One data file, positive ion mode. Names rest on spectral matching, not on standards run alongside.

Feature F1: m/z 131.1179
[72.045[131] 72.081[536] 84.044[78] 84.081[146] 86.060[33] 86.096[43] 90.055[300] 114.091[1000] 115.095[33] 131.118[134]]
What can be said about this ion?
[M+H]+, C6H14N2O, CC(=O)NCCCCN, N-acetylputrescine [level 2]. Retention time: 0.3 min.

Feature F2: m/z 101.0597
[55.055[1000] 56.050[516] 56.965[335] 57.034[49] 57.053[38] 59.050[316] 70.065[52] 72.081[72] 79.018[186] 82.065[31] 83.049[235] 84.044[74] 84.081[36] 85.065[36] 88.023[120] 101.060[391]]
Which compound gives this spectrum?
Likely formula C5H8O2 ([M+H]+, ion C5H9O2+). (p = 0.96). Retention time: 0.3 min.
Chance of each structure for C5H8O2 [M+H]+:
- 0.24 5-valerolactone, O=C1CCCCO1
- 0.05 4-pentenoic acid, C=CCCC(=O)O
- 0.05 Gamma-Valerolactone, CC1CCC(=O)O1
- 0.03 Glutaraldehyde, O=CCCCC=O
- 0.63 not listed

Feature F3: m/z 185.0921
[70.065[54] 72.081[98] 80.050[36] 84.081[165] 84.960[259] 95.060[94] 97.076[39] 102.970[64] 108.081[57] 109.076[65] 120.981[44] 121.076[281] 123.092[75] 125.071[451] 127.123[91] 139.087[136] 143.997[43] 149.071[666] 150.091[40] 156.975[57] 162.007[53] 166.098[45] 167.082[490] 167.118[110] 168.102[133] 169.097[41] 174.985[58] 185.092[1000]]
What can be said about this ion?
Ion formula C8H13N2O3+; adduct and structure open. (p = 0.99). Retention time: 0.3 min.

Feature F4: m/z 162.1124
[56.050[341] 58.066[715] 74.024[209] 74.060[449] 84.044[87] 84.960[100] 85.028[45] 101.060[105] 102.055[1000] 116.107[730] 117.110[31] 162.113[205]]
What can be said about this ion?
Fragments: 116.107 C6H14NO+, 102.055 C4H8NO2+. Ion formula C7H16NO3+; adduct and structure open. Class: Carboxylic acids and derivatives. (p = 1.00). Retention time: 0.4 min.

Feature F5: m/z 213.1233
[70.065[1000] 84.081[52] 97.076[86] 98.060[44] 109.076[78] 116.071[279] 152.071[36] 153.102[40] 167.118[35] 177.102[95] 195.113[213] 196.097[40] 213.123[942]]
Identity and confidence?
Assigned ions: 195.113 C10H15N2O2+, 116.071 C5H10NO2+, 70.065 C4H8N+. Likely formula C10H16N2O3 ([M+H]+, ion C10H17N2O3+). Class: Carboxylic acids and derivatives. (p = 0.92). Retention time: 0.4 min.
Chance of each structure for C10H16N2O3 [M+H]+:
- 0.16 Pro-Pro, O=C(O)C1CCCN1C(=O)C1CCCN1
- 0.84 not listed

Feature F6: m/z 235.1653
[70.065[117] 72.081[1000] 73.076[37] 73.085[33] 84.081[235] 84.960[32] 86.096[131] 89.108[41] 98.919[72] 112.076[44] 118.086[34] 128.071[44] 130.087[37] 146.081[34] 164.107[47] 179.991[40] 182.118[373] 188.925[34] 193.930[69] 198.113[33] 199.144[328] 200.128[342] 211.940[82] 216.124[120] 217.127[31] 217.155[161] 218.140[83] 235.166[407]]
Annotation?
Likely formula C10H22N2O4 ([M+H]+, ion C10H23N2O4+). (p = 0.96). Retention time: 0.3 min.
Chance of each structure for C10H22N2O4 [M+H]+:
- 0.06 CC(O)C(O)C(O)C(=O)CNCCCCN (in silico)
- 0.06 CC1OC(O)C(NCCCCN)C(O)C1O (in silico)
- 0.03 CC1OC(NCCCCN)C(O)C(O)C1O (in silico)
- 0.85 not listed

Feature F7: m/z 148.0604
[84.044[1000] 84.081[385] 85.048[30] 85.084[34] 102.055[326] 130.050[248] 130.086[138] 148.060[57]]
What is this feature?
Tentative: glutamic acid (C5H9NO4, [M+H]+), NC(CCC(=O)O)C(=O)O, or a close isomer. Retention time: 0.3 min.

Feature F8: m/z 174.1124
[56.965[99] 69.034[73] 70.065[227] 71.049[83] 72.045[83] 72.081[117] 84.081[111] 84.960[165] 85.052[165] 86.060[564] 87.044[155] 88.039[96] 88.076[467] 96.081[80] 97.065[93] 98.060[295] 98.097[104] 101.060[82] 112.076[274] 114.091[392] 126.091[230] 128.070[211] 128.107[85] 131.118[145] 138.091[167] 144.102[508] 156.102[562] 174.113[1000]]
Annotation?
Ion formula C8H16NO3+; adduct and structure open. (p = 1.00). Retention time: 0.4 min.

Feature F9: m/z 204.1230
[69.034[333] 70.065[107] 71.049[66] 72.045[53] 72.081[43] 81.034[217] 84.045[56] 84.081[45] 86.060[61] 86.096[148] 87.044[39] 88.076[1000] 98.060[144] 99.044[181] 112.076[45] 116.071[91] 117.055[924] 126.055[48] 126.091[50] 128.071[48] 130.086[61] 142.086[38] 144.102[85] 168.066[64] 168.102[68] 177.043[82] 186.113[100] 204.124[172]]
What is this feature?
Peaks explained: 117.055 C5H9O3+, 88.076 C4H10NO+, 69.034 C4H5O+. Ion formula C9H18NO4+; adduct and structure open. (p = 1.00). Retention time: 0.4 min.

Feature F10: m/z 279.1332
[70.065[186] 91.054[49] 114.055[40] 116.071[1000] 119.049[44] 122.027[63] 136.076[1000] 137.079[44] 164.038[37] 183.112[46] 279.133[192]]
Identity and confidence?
Characteristic ions: 136.076 tyrosine immonium, 91.054 benzyl/tropylium, 70.065 pyrrolinium (proline/pyrrolidine immonium). [M+H]+ of tyrosyl-proline (C14H18N2O4); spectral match. NC(Cc1ccc(O)cc1)C(=O)N1CCCC1C(=O)O. Retention time: 0.6 min.

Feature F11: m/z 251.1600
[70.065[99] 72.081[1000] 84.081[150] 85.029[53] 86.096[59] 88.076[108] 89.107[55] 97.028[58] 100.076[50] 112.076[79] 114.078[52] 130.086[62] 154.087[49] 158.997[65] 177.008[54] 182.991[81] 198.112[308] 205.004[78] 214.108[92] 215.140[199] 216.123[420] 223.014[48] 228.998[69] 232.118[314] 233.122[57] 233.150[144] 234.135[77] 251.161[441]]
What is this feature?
Fragment formulas: 216.123 C10H18NO4+, 215.140 C10H19N2O3+, 198.112 C10H16NO3+, 72.081 C4H10N+. Likely formula C10H22N2O5 ([M+H]+, ion C10H23N2O5+). (p = 0.93). Retention time: 0.3 min.

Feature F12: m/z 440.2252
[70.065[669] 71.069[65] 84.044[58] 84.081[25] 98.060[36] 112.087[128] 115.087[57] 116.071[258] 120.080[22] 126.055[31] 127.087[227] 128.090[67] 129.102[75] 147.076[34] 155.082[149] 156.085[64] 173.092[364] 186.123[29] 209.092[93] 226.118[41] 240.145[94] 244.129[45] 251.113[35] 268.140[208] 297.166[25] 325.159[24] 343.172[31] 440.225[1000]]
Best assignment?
Likely formula C18H29N7O6 ([M+H]+, ion C18H30N7O6+). Class: Polypeptides. (p = 0.98). Retention time: 0.5 min.
Chance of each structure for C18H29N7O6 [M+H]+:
- 0.21 N=C(N)NCCCC(NC(=O)C1CCC(=O)N1)C(=O)NCC(=O)N1CCCC1C(=O)O (in silico)
- 0.79 not listed

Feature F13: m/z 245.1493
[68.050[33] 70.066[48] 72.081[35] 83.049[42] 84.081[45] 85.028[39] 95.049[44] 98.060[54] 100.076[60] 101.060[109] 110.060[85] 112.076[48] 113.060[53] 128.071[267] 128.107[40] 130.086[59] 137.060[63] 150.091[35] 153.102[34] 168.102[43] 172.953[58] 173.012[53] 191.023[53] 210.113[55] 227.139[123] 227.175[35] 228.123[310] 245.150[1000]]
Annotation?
Fragment formulas: 228.123 C11H18NO4+, 227.139 C11H19N2O3+, 128.071 C6H10NO2+. Ion formula C11H21N2O4+; adduct and structure open. (p = 0.99). Retention time: 0.4 min.

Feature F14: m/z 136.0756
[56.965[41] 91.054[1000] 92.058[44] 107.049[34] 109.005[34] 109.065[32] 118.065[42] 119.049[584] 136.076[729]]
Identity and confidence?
Ion formula C8H10NO+; adduct and structure open. Possibly formed in the source. (p = 1.00). Retention time: 0.4 min.

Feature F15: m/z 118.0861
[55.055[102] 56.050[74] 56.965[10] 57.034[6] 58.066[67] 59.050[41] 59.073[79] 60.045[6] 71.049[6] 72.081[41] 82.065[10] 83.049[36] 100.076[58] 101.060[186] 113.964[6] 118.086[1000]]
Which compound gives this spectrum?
Formula C5H11NO2, ion [M+H]+. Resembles 5-aminopentanoate (NCCCCC(=O)O) but not peak for peak; possibly an isomer. The isomer 3-Amino-2,2-dimethylpropanoic acid (CC(C)(CN)C(=O)O) fits about as well. Retention time: 0.6 min.

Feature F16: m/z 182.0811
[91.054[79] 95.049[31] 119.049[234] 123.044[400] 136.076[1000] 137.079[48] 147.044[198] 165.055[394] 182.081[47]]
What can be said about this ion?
[M+H]+ of Tyrosine (C9H11NO3); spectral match. NC(Cc1ccc(O)cc1)C(=O)O. Retention time: 0.4 min.

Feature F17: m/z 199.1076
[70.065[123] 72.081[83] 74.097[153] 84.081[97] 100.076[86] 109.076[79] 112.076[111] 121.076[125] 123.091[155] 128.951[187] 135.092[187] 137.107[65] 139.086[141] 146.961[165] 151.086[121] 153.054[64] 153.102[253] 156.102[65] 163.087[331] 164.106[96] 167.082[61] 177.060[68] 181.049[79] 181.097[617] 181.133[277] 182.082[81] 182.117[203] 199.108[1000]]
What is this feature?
Ion formula C9H15N2O3+; adduct and structure open. (p = 0.99). Retention time: 0.4 min.

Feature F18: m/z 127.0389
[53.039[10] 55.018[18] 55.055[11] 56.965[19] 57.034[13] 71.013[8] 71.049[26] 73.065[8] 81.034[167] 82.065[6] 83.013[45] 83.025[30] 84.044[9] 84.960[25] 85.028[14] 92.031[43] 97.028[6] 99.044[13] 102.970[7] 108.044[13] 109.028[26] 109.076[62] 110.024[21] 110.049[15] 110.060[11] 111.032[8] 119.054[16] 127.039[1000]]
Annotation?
Ion formula C6H7O3+; adduct and structure open. Class: Pyrans. (p = 1.00). Retention time: 0.4 min.

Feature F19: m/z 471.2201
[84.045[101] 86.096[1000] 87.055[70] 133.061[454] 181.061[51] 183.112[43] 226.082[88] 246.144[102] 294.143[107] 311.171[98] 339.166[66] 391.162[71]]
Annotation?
Likely formula C19H30N6O8 ([M+H]+, ion C19H31N6O8+). Class: Polypeptides. (p = 0.99). Retention time: 0.7 min.
Chance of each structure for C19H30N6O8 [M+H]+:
- 0.20 CC(C)CC(NC(=O)C(CC(N)=O)NC(=O)C1CCC(=O)N1)C(=O)NC(CC(N)=O)C(=O)O (in silico)
- 0.80 not listed

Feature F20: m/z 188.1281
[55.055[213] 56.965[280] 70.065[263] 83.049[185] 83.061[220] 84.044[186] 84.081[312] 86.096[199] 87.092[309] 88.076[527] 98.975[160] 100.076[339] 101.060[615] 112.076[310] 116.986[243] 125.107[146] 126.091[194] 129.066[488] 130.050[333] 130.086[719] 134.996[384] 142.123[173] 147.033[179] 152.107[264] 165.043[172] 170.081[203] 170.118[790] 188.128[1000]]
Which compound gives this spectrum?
Likely formula C9H17NO3 ([M+H]+, ion C9H18NO3+). (p = 0.85). Retention time: 0.4 min.

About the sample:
Species: Homo sapiens
Acquired on: Q Exactive
Study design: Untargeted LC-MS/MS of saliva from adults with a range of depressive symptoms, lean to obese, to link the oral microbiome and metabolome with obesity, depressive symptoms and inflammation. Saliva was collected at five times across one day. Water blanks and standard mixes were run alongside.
Time: 12:00 h
Extract: 80% methanol
Material: saliva
Data set: SEED - Saliva Dataset
